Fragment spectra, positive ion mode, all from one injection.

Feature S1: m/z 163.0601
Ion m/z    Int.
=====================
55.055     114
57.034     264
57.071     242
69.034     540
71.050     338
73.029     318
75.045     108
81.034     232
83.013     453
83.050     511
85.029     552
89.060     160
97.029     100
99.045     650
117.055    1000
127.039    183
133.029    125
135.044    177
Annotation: Peaks explained: 117.055 C5H9O3+, 99.045 C5H7O2+. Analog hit: Glucono-1,5-lactone | O=C1OC(CO)C(O)C(O)C1O | [M+H]+ | delta -15.9949 | -O. Likely C6H10O5, observed as [M+H]+. The formula is firmer than the structure. RT 0.0 min.

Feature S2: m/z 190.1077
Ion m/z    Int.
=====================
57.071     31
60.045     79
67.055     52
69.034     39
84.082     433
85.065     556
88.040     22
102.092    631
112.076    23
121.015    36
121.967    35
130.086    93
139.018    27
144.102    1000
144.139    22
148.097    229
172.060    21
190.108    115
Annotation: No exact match. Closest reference: a known compound, CC(=O)NNC(CC(C)C)C(=O)O ([M+H]+ 189.1234), shifted by +0.9840 (+O -HN). Likely C8H15NO4, observed as [M+H]+. The scaffold is a hypothesis. RT 0.4 min.

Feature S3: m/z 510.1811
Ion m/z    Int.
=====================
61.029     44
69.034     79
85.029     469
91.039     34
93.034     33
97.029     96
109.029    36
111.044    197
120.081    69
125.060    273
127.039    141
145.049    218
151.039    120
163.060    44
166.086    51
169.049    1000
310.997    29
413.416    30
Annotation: Fragments: 169.049 C8H9O4+, 85.029 C4H5O2+. C20H32NO14+; most likely C20H28O14 as [M+NH4]+. No structure assigned. RT 0.5 min.

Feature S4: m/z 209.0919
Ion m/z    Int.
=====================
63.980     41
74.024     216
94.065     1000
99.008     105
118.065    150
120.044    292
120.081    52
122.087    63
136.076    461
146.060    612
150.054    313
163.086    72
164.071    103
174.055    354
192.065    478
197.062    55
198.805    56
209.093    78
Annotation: [M+H]+, C10H12N2O3, Nc1ccccc1C(=O)CC(N)C(=O)O, Kynurenine [level 2]. Compound class: Organic oxygen compounds / Organooxygen compounds. RT 0.5 min.

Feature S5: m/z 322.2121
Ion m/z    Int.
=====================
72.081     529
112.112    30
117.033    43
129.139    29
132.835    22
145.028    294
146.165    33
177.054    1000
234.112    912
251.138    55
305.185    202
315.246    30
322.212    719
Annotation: C17H28N3O3+; most likely C17H27N3O3 as [M+H]+. No structure assigned. Class: Phenols. RT 0.6 min.
Candidates for C17H27N3O3 [M+H]+, with the chance of each: 0.18 COc1cc(C=CC(=O)NCCCNCCCCN)ccc1O (in silico); 0.16 COc1cc(C=CC(=O)NCCCCNCCCN)ccc1O; 0.66 not listed

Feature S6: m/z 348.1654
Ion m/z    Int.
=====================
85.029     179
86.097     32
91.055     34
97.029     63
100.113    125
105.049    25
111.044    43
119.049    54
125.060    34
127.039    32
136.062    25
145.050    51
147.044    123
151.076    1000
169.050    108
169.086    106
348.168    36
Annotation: Fragment formulas: 169.050 C8H9O4+, 151.076 C9H11O2+, 147.044 C9H7O2+, 85.029 C4H5O2+. The ion is C15H26NO8+. Class: Organooxygen compounds. RT 0.7 min.

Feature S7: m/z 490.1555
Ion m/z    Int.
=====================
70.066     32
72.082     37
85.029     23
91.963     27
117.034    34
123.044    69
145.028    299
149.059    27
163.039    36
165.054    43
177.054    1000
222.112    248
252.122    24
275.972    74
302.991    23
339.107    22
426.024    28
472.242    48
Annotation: The ion is C20H28NO13+. RT 1.0 min.

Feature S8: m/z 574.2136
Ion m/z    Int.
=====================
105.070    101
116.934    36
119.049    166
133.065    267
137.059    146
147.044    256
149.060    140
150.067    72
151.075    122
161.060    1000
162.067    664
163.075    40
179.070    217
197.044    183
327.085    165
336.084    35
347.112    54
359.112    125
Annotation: C25H36NO14+; most likely C25H32O14 as [M+NH4]+. No structure assigned. RT 1.1 min.

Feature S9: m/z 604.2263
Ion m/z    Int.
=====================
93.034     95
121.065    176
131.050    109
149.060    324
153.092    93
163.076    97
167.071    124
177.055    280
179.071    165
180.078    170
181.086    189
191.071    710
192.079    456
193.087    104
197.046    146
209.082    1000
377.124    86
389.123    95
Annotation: C26H38NO15+; most likely C26H34O15 as [M+NH4]+. No structure assigned. RT 1.1 min.

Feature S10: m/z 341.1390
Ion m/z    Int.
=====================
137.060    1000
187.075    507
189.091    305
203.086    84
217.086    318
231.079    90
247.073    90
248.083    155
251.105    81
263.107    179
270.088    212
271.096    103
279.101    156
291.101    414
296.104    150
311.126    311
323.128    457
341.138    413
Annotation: The ion is C20H21O5+. RT 1.1 min.

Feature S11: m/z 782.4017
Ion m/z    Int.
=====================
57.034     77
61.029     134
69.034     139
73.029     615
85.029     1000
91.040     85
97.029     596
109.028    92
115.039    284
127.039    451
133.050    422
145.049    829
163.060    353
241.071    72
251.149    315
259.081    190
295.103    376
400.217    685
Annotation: C32H64NO20+; most likely C16H30O10 as [2M+NH4]+. No structure assigned. Class: Fatty Acyls. This ion alone may not settle the call. RT 1.2 min.

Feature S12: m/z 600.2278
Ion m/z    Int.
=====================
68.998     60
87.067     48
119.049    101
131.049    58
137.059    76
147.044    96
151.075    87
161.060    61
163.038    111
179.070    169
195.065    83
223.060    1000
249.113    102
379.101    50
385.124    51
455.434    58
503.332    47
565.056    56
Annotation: C27H38NO14+; most likely C27H34O14 as [M+NH4]+. No structure assigned. RT 1.3 min.

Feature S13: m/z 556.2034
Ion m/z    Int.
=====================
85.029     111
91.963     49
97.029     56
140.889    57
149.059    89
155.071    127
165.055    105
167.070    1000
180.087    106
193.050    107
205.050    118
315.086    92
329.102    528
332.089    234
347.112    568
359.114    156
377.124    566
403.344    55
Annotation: C25H34NO13+; most likely C25H30O13 as [M+NH4]+. No structure assigned. RT 1.3 min.

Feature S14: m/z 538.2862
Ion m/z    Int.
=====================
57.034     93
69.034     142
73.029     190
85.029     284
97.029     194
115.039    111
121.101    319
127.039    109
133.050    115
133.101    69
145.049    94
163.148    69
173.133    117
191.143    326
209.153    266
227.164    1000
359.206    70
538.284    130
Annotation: Fragments: 227.164 C13H23O3+, 209.153 C13H21O2+, 191.143 C13H19O+, 121.101 C9H13+, 97.029 C5H5O2+, 85.029 C4H5O2+. C24H44NO12+; most likely C24H40O12 as [M+NH4]+. No structure assigned. RT 1.4 min.

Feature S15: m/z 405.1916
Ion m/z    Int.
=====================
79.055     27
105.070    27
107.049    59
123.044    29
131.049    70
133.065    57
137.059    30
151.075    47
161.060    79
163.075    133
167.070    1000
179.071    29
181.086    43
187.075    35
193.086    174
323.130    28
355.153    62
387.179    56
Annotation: Fragment formulas: 193.086 C11H13O3+, 167.070 C9H11O3+, 163.075 C10H11O2+, 161.060 C10H9O2+, 131.049 C9H7O+, 107.049 C7H7O+. The ion is C22H29O7+. RT 1.4 min.

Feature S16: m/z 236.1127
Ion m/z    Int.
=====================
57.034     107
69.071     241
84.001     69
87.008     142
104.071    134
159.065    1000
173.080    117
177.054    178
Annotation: C9H18NO6+; most likely C9H14O6 as [M+NH4]+. No structure assigned. Class: Carboxylic acids and derivatives. RT 1.6 min.

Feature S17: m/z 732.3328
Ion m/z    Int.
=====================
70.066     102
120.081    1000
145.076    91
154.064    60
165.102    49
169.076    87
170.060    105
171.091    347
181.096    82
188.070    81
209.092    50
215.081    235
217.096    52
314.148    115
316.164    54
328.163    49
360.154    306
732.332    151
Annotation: Assigned ions: 120.081 C8H10N+, 70.066 C4H8N+. Best formula C38H43F2N7O6 as [M+H]+; not identified further. RT 1.9 min.

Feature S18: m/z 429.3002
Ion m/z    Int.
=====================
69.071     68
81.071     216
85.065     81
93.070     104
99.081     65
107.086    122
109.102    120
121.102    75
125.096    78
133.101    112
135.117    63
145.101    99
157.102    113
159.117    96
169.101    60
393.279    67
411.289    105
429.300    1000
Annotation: Peaks explained: 109.102 C8H13+, 107.086 C8H11+, 81.071 C6H9+. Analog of 9-acetyl-17-hydroxy-10,14-dimethyl-20-oxahexacyclo[11.9.0.0<2,10>.0<4,9>.0<14, 19>.0<19,21>]docosane (CC(=O)C12CCCCC1CC1C3CC4OC45CC(O)CCC5(C)C3CCC12C); mass difference +42.0106, +C2H2O. Likely C27H40O4, observed as [M+H]+. The link is tentative. RT 2.0 min.

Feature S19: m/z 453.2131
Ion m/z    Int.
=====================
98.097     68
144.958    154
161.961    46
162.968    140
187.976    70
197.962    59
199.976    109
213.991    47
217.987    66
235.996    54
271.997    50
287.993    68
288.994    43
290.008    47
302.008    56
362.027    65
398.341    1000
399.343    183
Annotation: No annotation. RT 2.2 min.

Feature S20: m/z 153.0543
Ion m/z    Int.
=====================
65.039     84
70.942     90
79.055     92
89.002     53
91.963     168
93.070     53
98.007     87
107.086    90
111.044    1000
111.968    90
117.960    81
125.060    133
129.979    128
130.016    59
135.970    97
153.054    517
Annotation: Peaks explained: 125.060 C7H9O2+, 111.044 C6H7O2+, 79.055 C6H7+, 65.039 C5H5+. The ion is C8H9O3+. RT 2.2 min.
Candidates for C8H8O3 [M+H]+, with the chance of each: 0.11 Vanillin, COc1cc(C=O)ccc1O; 0.89 not listed

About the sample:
Sample origin: Solanum tuberosum
Instrument: Orbitrap
Material: tuber skin (periderm)
Extract: methanol with 1% acetic acid
